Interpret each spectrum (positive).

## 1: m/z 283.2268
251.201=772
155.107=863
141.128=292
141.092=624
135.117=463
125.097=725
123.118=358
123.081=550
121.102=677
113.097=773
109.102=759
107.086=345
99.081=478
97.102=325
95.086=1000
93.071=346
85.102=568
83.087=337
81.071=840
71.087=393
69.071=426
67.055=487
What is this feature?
Ion formula C17H31O3+; adduct and structure open. Estimated probability 1.00. Retention time: 12.5 min.

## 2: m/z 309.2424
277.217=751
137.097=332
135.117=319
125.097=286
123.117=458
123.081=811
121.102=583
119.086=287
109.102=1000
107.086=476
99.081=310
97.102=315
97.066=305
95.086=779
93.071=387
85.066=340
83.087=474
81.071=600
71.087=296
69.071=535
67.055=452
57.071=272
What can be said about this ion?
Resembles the [M+H]+ spectrum of FA 18:3;O (m/z 295.2268); the precursor differs by +CH2. Ion C19H33O3+, neutral C19H32O3. Suggests one more CH2 (methylated form or homolog). Treat the relationship as a lead only. Retention time: 12.5 min.

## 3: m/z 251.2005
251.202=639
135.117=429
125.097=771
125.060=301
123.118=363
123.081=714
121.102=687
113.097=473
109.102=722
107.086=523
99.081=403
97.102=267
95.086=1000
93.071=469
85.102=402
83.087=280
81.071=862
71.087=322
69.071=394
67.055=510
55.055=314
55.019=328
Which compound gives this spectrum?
Ion formula C16H27O2+; adduct and structure open. Estimated probability 1.00. May be an in-source fragment of scan 1. Retention time: 12.5 min.

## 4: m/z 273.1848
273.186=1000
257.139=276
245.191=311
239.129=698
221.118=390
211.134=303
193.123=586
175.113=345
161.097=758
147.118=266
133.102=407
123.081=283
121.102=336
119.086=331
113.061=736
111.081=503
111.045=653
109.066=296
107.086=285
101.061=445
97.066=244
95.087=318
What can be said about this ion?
Ion formula C18H25O2+; adduct and structure open. This ion alone may not settle the call. Estimated probability 0.95. Retention time: 12.5 min.

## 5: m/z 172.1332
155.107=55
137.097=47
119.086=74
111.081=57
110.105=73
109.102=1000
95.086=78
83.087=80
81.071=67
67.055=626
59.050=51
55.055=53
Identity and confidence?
Ion formula C9H18NO2+; adduct and structure open. Estimated probability 1.00. Retention time: 12.5 min.

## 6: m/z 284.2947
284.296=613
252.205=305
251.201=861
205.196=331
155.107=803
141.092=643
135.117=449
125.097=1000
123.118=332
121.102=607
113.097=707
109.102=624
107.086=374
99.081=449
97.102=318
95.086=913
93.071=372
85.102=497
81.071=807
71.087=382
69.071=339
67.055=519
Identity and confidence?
Ion formula C18H38NO+; adduct and structure open. Possibly formed in the source. Estimated probability 0.97. Retention time: 12.5 min.

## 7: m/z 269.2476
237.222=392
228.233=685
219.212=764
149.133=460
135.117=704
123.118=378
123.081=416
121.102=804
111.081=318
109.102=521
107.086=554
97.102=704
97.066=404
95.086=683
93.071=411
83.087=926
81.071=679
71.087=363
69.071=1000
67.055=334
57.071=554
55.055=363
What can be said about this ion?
Ion formula C17H33O2+; adduct and structure open. Estimated probability 1.00. Retention time: 12.6 min.
Chance of each structure for C17H34O3 [M+H-H2O]+: 0.07 methyl 7-hydroxyhexadecanoate, CCCCCCCCCC(O)CCCCCC(=O)OC; 0.07 methyl 10-hydroxyhexadecanoate, CCCCCCC(O)CCCCCCCCC(=O)OC; 0.06 methyl 8-hydroxyhexadecanoate, CCCCCCCCC(O)CCCCCCC(=O)OC; 0.05 methyl 6-hydroxyhexadecanoate, CCCCCCCCCCC(O)CCCCC(=O)OC; 0.03 methyl 9-hydroxyhexadecanoate, CCCCCCCC(O)CCCCCCCC(=O)OC; 0.72 none of these

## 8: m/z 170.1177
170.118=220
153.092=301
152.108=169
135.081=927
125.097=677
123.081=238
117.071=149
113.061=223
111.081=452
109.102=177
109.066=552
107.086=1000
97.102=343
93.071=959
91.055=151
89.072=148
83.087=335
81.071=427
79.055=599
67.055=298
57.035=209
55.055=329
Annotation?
Ion formula C9H16NO2+; adduct and structure open. Estimated probability 1.00. Retention time: 12.6 min.

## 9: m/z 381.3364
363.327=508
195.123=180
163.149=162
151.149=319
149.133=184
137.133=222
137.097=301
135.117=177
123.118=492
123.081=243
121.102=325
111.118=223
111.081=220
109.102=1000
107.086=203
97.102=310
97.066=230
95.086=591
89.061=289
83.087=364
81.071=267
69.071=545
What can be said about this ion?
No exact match. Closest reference: FA 22:1 ([M+H]+ 339.3258), shifted by +42.0106 (+C2H2O). Likely C24H44O3, observed as [M+H]+. The scaffold is a hypothesis. Retention time: 12.6 min.

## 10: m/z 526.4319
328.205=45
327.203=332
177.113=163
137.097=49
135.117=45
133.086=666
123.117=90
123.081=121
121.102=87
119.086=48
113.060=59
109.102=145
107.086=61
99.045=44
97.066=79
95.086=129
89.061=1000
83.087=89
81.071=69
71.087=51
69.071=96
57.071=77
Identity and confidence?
Likely formula C27H56O8 ([M+NH4]+, ion C27H60NO8+). Estimated probability 0.91. Retention time: 12.6 min.
Chance of each structure for C27H56O8 [M+NH4]+: 0.19 CCCCCCCCCCCCCOCCOCCOCCOCCOCCOCCOCCO; 0.10 CCCCCCCCCCCC(C)OCCOCCOCCOCCOCCOCCOCCO (in silico); 0.71 none of these

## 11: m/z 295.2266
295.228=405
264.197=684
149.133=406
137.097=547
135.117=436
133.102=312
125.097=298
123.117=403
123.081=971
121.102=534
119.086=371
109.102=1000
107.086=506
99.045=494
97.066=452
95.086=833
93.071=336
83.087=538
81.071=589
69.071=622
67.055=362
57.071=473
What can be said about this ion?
Ion formula C18H31O3+; adduct and structure open. Estimated probability 1.00. Retention time: 12.6 min.

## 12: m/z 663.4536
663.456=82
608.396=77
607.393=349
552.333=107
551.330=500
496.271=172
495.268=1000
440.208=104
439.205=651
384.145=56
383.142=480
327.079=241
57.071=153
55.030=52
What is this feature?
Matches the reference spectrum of Tris(2,4-di-tert-butylphenyl)phosphate. Formula C42H63O4P, ion [M+H]+, structure CC(C)(C)c1ccc(OP(=O)(Oc2ccc(C(C)(C)C)cc2C(C)(C)C)Oc2ccc(C(C)(C)C)cc2C(C)(C)C)c(C(C)(C)C)c1. Retention time: 12.6 min.

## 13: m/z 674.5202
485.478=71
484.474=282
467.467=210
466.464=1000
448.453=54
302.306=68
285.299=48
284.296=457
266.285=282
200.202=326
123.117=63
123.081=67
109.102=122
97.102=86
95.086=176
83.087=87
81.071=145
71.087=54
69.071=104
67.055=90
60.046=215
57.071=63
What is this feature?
Likely formula C37H71NO9 ([M+H]+, ion C37H72NO9+). Estimated probability 0.93. Retention time: 12.6 min.

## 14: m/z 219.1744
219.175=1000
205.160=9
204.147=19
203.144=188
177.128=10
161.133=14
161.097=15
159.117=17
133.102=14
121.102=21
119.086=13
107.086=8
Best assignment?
Ion formula C15H23O+; adduct and structure open. Estimated probability 1.00. Retention time: 12.7 min.

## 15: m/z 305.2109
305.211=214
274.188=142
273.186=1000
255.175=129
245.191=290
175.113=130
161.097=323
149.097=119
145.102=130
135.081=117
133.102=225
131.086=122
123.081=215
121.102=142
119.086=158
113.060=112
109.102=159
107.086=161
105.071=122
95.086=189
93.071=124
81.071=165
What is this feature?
Ion formula C19H29O3+; adduct and structure open. Estimated probability 1.00. Retention time: 12.7 min.
Chance of each structure for C19H28O3 [M+H]+: 0.20 CCC=CC=C1C(=O)C=CC1CCCCCCCC(=O)OC; 0.80 none of these

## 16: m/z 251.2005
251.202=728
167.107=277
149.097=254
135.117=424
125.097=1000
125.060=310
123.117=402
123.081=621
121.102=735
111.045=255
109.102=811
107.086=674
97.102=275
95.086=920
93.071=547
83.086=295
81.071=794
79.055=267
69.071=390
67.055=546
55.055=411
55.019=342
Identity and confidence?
Ion formula C16H27O2+; adduct and structure open. Estimated probability 1.00. Retention time: 12.7 min.

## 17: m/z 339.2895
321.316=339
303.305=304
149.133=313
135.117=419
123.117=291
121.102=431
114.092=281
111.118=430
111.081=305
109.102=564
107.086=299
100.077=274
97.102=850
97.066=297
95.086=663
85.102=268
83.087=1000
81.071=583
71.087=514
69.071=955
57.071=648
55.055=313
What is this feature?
Ion formula C21H39O3+; adduct and structure open. Estimated probability 1.00. Retention time: 12.7 min.

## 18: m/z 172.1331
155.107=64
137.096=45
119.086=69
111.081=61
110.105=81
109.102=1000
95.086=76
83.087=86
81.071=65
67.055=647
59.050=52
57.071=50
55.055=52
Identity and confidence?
Ion formula C9H18NO2+; adduct and structure open. Estimated probability 1.00. Retention time: 12.7 min.

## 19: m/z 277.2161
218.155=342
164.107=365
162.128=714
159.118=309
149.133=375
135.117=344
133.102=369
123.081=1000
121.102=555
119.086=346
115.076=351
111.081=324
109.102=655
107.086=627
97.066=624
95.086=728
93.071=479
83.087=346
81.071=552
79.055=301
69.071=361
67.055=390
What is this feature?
Ion formula C18H29O2+; adduct and structure open. Estimated probability 1.00. Retention time: 12.7 min.

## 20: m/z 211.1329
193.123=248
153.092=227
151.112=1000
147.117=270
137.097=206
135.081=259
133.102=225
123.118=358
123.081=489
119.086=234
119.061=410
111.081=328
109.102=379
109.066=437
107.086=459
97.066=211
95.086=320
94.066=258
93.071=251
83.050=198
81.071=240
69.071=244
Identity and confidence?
Likely formula C12H18O3 ([M+H]+, ion C12H19O3+). Estimated probability 0.86. Retention time: 12.8 min.

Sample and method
Listed for the study as a whole: Synechococcus, environmental samples
Instrument: Q Exactive
Sample: method: Pos mode, MS2; material: algal extract
Project: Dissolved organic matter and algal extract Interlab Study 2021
Tags: Marine water, Phytoplankton
